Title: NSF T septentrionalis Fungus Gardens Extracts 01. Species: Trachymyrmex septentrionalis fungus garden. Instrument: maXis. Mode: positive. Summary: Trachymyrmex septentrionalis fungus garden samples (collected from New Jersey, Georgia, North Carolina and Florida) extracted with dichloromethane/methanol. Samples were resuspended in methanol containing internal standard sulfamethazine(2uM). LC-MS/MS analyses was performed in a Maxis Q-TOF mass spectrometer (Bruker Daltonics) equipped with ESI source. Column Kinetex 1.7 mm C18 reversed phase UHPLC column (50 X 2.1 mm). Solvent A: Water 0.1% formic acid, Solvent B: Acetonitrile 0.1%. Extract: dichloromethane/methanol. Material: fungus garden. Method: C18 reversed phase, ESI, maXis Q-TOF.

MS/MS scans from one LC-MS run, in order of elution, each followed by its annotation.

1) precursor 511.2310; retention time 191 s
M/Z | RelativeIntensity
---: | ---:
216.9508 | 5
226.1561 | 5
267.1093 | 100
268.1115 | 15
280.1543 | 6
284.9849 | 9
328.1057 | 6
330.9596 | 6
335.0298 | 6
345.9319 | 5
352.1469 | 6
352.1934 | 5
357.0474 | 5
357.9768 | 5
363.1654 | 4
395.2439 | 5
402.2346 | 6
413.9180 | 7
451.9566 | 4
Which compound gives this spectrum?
Ion formula C28H32N4NaO4+; adduct and structure open. This ion alone may not settle the call.
Peaks:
  328.1057 C18H15N3NaO2+
  280.1543 C15H22NO4+
  226.1561 C14H21NNa+

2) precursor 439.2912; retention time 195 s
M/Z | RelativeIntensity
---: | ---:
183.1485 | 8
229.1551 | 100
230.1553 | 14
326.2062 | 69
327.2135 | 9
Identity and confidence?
Likely formula C22H38N4O5 ([M+H]+, ion C22H39N4O5+).
Possible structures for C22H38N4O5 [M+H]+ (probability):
  0.06 CC(C)CC(N)C(=O)N1CCCC1C(=O)N1CCCC1C(=O)NC(CC(C)C)C(=O)O
  0.05 CCC(C)C(N)C(=O)N1CCCC1C(=O)N1CCCC1C(=O)NC(CC(C)C)C(=O)O (in silico)
  0.04 CCC(C)C(N)C(=O)N1CCCC1C(=O)N1CCCC1C(=O)NC(C(=O)O)C(C)CC (in silico)
  0.85 other
Peaks:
  326.2062 C16H28N3O4+
  229.1551 C11H21N2O3+
  183.1485 C10H19N2O+

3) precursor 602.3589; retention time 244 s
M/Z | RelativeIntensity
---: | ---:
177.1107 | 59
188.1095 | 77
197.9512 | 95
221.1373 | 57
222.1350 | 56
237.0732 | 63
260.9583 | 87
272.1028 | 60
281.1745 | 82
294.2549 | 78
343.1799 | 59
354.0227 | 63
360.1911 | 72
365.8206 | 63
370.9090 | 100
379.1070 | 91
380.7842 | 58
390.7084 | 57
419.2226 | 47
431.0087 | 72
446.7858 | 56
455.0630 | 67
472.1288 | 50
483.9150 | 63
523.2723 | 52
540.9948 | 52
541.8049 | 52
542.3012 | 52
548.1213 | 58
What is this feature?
Not annotated.

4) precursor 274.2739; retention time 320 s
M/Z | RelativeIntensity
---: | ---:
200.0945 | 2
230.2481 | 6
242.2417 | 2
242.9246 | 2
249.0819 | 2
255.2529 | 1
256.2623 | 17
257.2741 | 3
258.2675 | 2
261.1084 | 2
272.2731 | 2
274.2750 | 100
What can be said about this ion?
Ion formula C16H36NO2+; adduct and structure open.
Peaks:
  274.2750 C16H36NO2+ precursor
  256.2623 C16H34NO+ (loss of H2O)
  230.2481 C14H32NO+ (loss of C2H4O)

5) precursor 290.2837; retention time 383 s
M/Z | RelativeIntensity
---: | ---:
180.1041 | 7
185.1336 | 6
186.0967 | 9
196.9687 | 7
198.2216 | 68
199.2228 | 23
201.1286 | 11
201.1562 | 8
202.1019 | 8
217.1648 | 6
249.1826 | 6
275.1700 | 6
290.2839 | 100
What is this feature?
Ion formula C20H36N+; adduct and structure open.
Peaks:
  290.2839 C20H36N+ precursor
  198.2216 C13H28N+ (loss of C7H8)

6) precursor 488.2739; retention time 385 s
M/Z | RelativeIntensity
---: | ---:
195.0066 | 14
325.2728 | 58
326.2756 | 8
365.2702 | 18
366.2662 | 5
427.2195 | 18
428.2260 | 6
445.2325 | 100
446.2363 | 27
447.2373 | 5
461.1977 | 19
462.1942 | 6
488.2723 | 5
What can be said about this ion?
Likely formula C22H44NO7P ([M+Na]+, ion C22H44NNaO7P+).
Peaks:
  488.2723 C22H44NNaO7P+ precursor
  445.2325 C20H39NaO7P+ (loss of C2H5N)
  427.2195 C20H37NaO6P+ (loss of C2H7NO)
  325.2728 C20H37O3+

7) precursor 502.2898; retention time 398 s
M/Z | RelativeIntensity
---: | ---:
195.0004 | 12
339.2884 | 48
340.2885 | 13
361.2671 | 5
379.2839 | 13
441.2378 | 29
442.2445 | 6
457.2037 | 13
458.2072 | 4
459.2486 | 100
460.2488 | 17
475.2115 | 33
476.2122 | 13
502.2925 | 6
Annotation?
Likely formula C23H46NO7P ([M+Na]+, ion C23H46NNaO7P+). Likely class: Glycerophospholipids.
Peaks:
  502.2925 C23H46NNaO7P+ precursor
  459.2486 C21H41NaO7P+ (loss of C2H5N)
  441.2378 C21H39NaO6P+ (loss of C2H7NO)
  339.2884 C21H39O3+

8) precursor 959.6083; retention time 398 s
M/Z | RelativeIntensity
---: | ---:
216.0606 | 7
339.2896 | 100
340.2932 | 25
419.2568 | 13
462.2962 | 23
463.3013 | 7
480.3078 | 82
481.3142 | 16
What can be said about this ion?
Ion formula C46H93N2O14P2+; adduct and structure open. Likely class: Glycerophospholipids.
Peaks:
  480.3078 C23H47NO7P+
  462.2962 C23H45NO6P+
  339.2896 C21H39O3+

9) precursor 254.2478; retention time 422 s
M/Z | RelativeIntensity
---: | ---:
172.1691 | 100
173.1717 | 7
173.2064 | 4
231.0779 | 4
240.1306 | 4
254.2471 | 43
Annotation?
Ion formula C16H32NO+; adduct and structure open.
Possible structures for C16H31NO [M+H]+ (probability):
  0.20 N-cyclohexyldecanamide, CCCCCCCCCC(=O)NC1CCCCC1
  0.80 other
Peaks:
  254.2471 C16H32NO+ precursor
  172.1691 C10H22NO+ (loss of C6H10)

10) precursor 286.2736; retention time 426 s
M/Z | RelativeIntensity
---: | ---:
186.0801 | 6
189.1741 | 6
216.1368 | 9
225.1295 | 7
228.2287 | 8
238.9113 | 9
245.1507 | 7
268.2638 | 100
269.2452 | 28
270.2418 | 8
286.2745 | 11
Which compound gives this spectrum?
Ion formula C17H36NO2+; adduct and structure open.
Peaks:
  286.2745 C17H36NO2+ precursor
  270.2418 C16H32NO2+ (loss of CH4)
  268.2638 C17H34NO+ (loss of H2O)

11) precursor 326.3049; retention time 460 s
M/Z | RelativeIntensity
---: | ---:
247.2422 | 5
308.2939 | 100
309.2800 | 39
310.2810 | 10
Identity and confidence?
Ion formula C20H40NO2+; adduct and structure open.
Peaks:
  309.2800 C20H37O2+ (loss of NH3)
  308.2939 C20H38NO+ (loss of H2O)
  247.2422 C18H31+ (loss of C2H9NO2)

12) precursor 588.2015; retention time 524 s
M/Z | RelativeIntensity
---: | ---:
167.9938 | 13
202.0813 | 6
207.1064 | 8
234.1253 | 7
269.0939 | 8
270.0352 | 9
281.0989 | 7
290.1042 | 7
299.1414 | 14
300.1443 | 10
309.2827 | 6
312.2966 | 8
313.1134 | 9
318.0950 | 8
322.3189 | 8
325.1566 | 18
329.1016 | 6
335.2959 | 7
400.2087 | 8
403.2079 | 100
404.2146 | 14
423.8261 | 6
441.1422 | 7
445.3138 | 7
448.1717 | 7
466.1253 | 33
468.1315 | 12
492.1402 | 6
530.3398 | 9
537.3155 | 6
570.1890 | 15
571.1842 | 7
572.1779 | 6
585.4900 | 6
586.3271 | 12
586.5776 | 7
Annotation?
Formula C26H27F2N7O7 ([M+H]+), rings plus double bonds: 16. No structure assigned.
Peaks:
  570.1890 C26H26F2N7O6+ (loss of H2O)
  492.1402 C23H19FN7O5+ (loss of C3H9FO2)
  466.1253 C21H17FN7O5+
  234.1253 C9H17FN3O3+
  202.0813 C7H12N3O4+
  167.9938 C3H3FNO6+

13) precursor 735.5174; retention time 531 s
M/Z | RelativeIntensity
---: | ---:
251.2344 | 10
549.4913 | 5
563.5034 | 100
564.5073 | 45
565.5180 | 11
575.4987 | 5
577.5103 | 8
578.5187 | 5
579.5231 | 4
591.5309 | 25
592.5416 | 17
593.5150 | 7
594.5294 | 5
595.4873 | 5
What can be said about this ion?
Ion formula probably C39H76O10P+.
Peaks:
  595.4873 C36H68O4P+
  593.5150 C37H69O5+
  565.5180 C36H69O4+
  563.5034 C36H67O4+

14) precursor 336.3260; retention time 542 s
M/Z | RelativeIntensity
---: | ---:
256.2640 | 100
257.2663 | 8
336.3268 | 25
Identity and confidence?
Ion formula C22H42NO+; adduct and structure open.
Peaks:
  336.3268 C22H42NO+ precursor
  256.2640 C16H34NO+ (loss of C6H8)

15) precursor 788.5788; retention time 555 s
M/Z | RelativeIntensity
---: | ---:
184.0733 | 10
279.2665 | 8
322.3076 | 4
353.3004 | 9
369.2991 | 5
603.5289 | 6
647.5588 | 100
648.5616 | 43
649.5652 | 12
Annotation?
Ion formula C43H83NO9P+; adduct and structure open.
Peaks:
  647.5588 C41H75O5+
  369.2991 C22H41O4+
  184.0733 C5H15NO4P+

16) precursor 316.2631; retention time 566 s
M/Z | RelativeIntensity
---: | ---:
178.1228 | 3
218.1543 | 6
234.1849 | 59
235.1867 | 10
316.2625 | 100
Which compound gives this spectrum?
Likely formula C21H33NO ([M+H]+, ion C21H34NO+).
Possible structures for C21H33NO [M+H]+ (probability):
  0.28 2,6-ditert-butyl-4-(cyclohexyliminomethyl)phenol, CC(C)(C)c1cc(C=NC2CCCCC2)cc(C(C)(C)C)c1O
  0.26 2,4-ditert-butyl-6-(cyclohexyliminomethyl)phenol, CC(C)(C)c1cc(C=NC2CCCCC2)c(O)c(C(C)(C)C)c1
  0.46 other
Peaks:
  316.2625 C21H34NO+ precursor
  234.1849 C15H24NO+ (loss of C6H10)
  218.1543 C14H20NO+ (loss of C7H14)
  178.1228 C11H16NO+

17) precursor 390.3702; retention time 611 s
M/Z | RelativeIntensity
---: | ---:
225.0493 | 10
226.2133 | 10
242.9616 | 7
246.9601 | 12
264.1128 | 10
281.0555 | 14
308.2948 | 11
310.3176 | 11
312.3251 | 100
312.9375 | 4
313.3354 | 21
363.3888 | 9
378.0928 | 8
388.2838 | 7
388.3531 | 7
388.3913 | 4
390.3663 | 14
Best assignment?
Likely formula C24H49NO ([M+Na]+, ion C24H49NNaO+). Likely class: Fatty Acyls. This ion alone may not settle the call.
Peaks:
  390.3663 C24H49NNaO+ precursor
  312.3251 C20H42NO+ (loss of C4H7Na)

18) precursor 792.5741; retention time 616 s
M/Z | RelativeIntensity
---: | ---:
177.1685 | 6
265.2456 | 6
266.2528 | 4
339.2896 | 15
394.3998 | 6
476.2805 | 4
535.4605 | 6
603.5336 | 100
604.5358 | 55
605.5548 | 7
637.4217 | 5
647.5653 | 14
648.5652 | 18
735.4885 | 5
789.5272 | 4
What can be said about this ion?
phosphatidylglycerol (or its isomer BMP); PG 36:2; C42H79O10P; [M+NH4]+.
Peaks:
  648.5652 C41H76O5+•
  603.5336 C39H71O4+
  339.2896 C21H39O3+

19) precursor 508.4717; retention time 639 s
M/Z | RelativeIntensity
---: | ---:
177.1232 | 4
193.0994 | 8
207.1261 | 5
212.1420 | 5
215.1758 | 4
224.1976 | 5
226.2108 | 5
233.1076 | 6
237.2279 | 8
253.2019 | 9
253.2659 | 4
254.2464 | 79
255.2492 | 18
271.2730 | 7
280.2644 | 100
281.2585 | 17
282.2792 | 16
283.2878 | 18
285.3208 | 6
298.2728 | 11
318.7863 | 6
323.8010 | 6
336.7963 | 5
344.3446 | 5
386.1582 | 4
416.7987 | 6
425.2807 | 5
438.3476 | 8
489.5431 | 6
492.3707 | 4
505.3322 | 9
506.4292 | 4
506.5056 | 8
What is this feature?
Ion formula C32H62NO3+; adduct and structure open.
Peaks:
  298.2728 C18H36NO2+
  282.2792 C18H36NO+
  280.2644 C18H34NO+
  254.2464 C16H32NO+

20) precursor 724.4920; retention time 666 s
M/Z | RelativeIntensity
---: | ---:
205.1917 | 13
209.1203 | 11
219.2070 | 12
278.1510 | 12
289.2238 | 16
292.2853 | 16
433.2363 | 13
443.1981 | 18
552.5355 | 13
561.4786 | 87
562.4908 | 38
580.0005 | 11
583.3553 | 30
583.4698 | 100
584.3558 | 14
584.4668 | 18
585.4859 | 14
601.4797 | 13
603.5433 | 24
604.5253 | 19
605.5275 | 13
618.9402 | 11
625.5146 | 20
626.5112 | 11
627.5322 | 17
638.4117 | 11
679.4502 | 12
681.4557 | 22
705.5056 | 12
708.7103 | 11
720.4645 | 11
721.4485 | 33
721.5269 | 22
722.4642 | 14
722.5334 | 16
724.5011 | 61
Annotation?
Level 3: PE 35:5 | C40H70NO8P | [M+H]+. Sum composition; the individual chains are not resolved.
Peaks:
  638.4117 C39H59O5P+•
  601.4797 C38H65O5+
  585.4859 C38H65O4+
  433.2363 C21H38O7P+
  278.1510 C12H25NO4P+
  209.1203 C15H15N+•

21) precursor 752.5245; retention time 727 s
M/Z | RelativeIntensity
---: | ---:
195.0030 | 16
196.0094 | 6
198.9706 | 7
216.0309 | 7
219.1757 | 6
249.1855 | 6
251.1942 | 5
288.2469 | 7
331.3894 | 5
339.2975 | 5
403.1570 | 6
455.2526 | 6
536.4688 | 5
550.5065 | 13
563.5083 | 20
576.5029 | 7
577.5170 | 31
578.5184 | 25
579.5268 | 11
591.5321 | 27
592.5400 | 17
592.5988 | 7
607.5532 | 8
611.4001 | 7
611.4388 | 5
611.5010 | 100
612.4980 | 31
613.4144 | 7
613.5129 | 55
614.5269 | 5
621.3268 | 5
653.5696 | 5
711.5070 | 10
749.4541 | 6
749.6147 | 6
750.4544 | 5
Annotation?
PE 37:5, C42H74NO8P, [M+H]+; phosphatidylethanolamine by its class-specific fragments. Only the total of carbons and double bonds is known.
Peaks:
  591.5321 C38H71O4+
  577.5170 C37H69O4+
  563.5083 C39H65NO+•
  536.4688 C33H62NO4+
  249.1855 C16H25O2+
